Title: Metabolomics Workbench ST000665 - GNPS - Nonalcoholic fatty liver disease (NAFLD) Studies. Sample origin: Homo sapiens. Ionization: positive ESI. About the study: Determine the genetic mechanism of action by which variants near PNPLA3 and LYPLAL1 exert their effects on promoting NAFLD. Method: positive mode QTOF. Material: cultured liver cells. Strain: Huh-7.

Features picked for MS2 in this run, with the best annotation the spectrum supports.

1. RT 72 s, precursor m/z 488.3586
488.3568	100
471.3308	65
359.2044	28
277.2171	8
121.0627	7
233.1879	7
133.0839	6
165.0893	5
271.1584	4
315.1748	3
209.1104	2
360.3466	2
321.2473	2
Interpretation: Unassigned.

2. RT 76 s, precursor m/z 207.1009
207.1035	100	C12H15O3+ precursor
133.0659	62	C9H9O+ (C3H6O2 lost)
151.0744	16
105.0676	13
77.0385	11	C6H5+ (C6H10O3 lost)
107.0873	7
91.0551	6	C7H7+ (C5H8O3 lost)
117.0695	5	C9H9+ (C3H6O3 lost)
Interpretation: The ion is C12H15O3+.

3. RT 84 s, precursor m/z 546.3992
546.4008	100	C29H56NO8+ precursor
529.3723	43	C29H53O8+ (NH3 lost)
403.2318	10	C20H35O8+ (C9H21N lost)
291.2307	9	C19H31O2+
247.2058	5	C17H27O+
133.0855	5
177.1126	3
89.0600	3
184.0722	3
165.0910	3	C10H13O2+
335.2593	2
209.1174	2	C12H17O3+
121.0641	2	C8H9O+
Interpretation: Likely formula C29H52O8 ([M+NH4]+, ion C29H56NO8+). Likely class: Benzene and substituted derivatives.
Structure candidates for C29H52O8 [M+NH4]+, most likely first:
CCCCCCC(C)(C)c1ccc(OCCOCCOCCOCCOCCOCCOCCO)cc1: 0.31
CCCCCCCCCc1ccc(OCCOCCOCCOCCOCCOCCOCCO)cc1: 0.15
CCC(C)CCC(CC)c1ccc(OCCOCCOCCOCCOCCOCCOCCO)cc1: 0.05
CC(C)CCCCCCc1ccc(OCCOCCOCCOCCOCCOCCOCCO)cc1: 0.04
something else: 0.45

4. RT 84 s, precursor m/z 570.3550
570.3533	100	C30H53NO7P+ precursor
184.0729	52	C5H15NO4P+
371.2303	16
511.2440	4
510.0132	4
509.2085	3
133.0832	3
552.3250	3
177.1119	3
125.0004	2
89.0593	2
Interpretation: The ion is C30H53NO7P+. Likely class: Glycerophospholipids.

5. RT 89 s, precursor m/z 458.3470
458.3488	100	C25H48NO6+ precursor
441.3213	100	C25H45O6+ (NH3 lost)
315.1806	64	C16H27O6+ (C9H21N lost)
165.0910	10	C10H13O2+
133.0865	10
121.0651	9	C8H9O+
291.2334	9
247.2055	8	C17H27O+
209.1166	5	C12H17O3+
89.0607	4
177.1116	3
Interpretation: Likely formula C25H44O6 ([M+NH4]+, ion C25H48NO6+). Likely class: Benzene and substituted derivatives.
Structure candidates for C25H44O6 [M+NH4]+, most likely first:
CCCCCCC(C)(C)c1ccc(OCCOCCOCCOCCOCCO)cc1: 0.50
CCCCCCCCCc1ccc(OCCOCCOCCOCCOCCO)cc1: 0.06
CCC(C)CCC(CC)c1ccc(OCCOCCOCCOCCOCCO)cc1: 0.04
CCCCCC(C)(CC)c1ccc(OCCOCCOCCOCCOCCO)cc1: 0.04
something else: 0.36

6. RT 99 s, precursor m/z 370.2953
227.1283	100	C12H19O4+ (C9H21N lost)
370.2963	50	C21H40NO4+ precursor
121.0655	25	C8H9O+
165.0907	18	C10H13O2+
353.2688	18	C21H37O4+ (NH3 lost)
133.0867	6
71.0868	5	C5H11+
89.0610	5
85.1027	3
Interpretation: Likely formula C21H36O4 ([M+NH4]+, ion C21H40NO4+).
Structure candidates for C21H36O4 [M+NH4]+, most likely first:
CCCCCCC(C)(C)c1ccc(OCCOCCOCCO)cc1: 0.43
2-[2-[2-(4-nonylphenoxy)ethoxy]ethoxy]ethanol, CCCCCCCCCc1ccc(OCCOCCOCCO)cc1: 0.03
something else: 0.54

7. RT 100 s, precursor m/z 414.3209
397.2970	100	C23H41O5+ (NH3 lost)
271.1557	98	C14H23O5+ (C9H21N lost)
414.3222	54	C23H44NO5+ precursor
121.0653	17	C8H9O+
165.0917	15	C10H13O2+
294.1832	11
133.0862	7
89.0607	6
209.1171	6	C12H17O3+
291.2330	5
247.2055	5
71.0870	4
177.1124	4
88.0771	4
293.1801	3
Interpretation: The ion is C23H44NO5+.

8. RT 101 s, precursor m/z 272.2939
272.2952	100	C17H38NO+ precursor
244.2640	15	C15H34NO+ (C2H4 lost)
254.2497	6
62.0625	3
57.0720	2
255.2306	2
71.0881	2
226.2540	2	C15H32N+ (C2H6O lost)
85.1021	1	C6H13+ (C11H25NO lost)
135.1160	1
237.1887	1
191.1802	1
237.2200	1
Interpretation: The ion is C17H38NO+.

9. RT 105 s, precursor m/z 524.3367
184.0733	100	C5H15NO4P+
288.2891	58	C17H38NO2+
185.0766	31
186.0781	20
506.3516	7
124.9999	5	C2H6O4P+
237.0828	4
Interpretation: Likely formula C25H50NO8P ([M+H]+, ion C25H51NO8P+). Likely class: Glycerophospholipids.

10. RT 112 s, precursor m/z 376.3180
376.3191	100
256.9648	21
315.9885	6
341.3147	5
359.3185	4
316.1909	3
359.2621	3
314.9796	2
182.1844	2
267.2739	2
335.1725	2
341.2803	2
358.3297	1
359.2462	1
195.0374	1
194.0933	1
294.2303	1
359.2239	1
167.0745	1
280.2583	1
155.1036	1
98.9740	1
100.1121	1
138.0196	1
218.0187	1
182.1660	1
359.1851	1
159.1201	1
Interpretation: Unassigned.

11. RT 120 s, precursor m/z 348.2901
348.2931	100	C22H38NO2+ precursor
113.0608	15	C6H9O2+
331.2620	9	C22H35O2+ (NH3 lost)
331.0127	8
313.2757	8	C22H35N+•
276.8887	6
294.9214	6
220.1234	4
81.0683	4
172.1319	3
88.0768	2	C4H10NO+
67.0534	2	C5H7+
62.0622	2
131.1049	2
91.0559	1
330.2789	1	C22H36NO+ (H2O lost)
288.2198	1
228.9792	1
195.0414	1
69.0415	1
59.0651	1
Interpretation: The ion is C22H38NO2+.

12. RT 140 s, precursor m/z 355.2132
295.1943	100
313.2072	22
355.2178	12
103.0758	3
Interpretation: Not annotated.

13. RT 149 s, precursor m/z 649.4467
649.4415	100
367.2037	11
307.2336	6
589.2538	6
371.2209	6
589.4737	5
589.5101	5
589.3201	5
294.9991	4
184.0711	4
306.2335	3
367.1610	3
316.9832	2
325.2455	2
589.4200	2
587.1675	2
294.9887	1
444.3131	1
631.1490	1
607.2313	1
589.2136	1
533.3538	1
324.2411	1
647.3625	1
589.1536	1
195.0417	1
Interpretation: Not annotated.

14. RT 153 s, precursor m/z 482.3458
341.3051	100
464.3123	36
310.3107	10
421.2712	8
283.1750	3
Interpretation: Unknown.

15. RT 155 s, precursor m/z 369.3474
369.3485	100	C22H45N2O2+ precursor
226.2168	91	C14H28NO+ (C8H17NO lost)
170.1541	71	C10H20NO+ (C12H25NO lost)
225.2332	20	C14H29N2+ (C8H16O2 lost)
187.1802	19	C10H23N2O+ (C12H22O lost)
243.2438	16	C14H31N2O+ (C8H14O lost)
169.1690	16
198.1857	5	C12H24NO+ (C10H21NO lost)
352.3197	3
Interpretation: The ion is C22H45N2O2+. Likely class: Fatty Acyls.

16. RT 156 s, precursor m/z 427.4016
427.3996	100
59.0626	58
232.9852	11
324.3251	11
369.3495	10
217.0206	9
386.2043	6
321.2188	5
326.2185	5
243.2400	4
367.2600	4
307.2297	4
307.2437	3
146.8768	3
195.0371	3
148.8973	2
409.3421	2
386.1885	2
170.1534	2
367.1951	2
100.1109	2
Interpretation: Unknown.

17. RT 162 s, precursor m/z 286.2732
268.2640	100	C17H34NO+ (H2O lost)
286.2750	93	C17H36NO2+ precursor
86.0613	9	C4H8NO+
57.0731	3
Interpretation: Likely formula C17H35NO2 ([M+H]+, ion C17H36NO2+).

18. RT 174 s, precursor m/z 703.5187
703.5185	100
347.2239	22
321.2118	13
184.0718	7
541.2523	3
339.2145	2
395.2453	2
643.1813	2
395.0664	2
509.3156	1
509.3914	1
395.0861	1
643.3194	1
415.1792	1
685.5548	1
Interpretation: No confident match or formula.

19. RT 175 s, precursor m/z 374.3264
339.2902	100	C21H39O3+ (H2O + NH3 lost)
357.3012	86	C21H41O4+ (NH3 lost)
265.2531	77	C18H33O+ (C3H11NO3 lost)
247.2420	32	C18H31+ (C3H13NO4 lost)
374.3282	16	C21H44NO4+ precursor
135.1165	13	C10H15+
121.1016	12	C9H13+
283.2633	11	C18H35O2+ (C3H9NO2 lost)
95.0856	7	C7H11+
149.1326	7	C11H17+
81.0705	6	C6H9+
83.0867	5	C6H11+
69.0717	5
97.1018	4	C7H13+
109.1019	4
67.0561	3
165.1638	3
Interpretation: Lipid MG 18:1 (C21H40O4, [M+NH4]+); chains and positions are not fixed.

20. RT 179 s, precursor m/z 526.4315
526.4329	100	C27H60NO8+ precursor
327.2002	64	C14H31O8+ (C13H29N lost)
509.3922	21
133.0865	16
89.0634	6
177.1078	6
332.3261	5
420.2558	3
321.2097	3
315.2912	3
177.1190	3
168.9977	2
Interpretation: Likely formula C27H56O8 ([M+NH4]+, ion C27H60NO8+).
Structure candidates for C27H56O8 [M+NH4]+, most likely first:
CCCCCCCCCCCCCOCCOCCOCCOCCOCCOCCOCCO: 0.12
CCCCCCCCCCCC(C)OCCOCCOCCOCCOCCOCCOCCO (in silico): 0.05
something else: 0.83
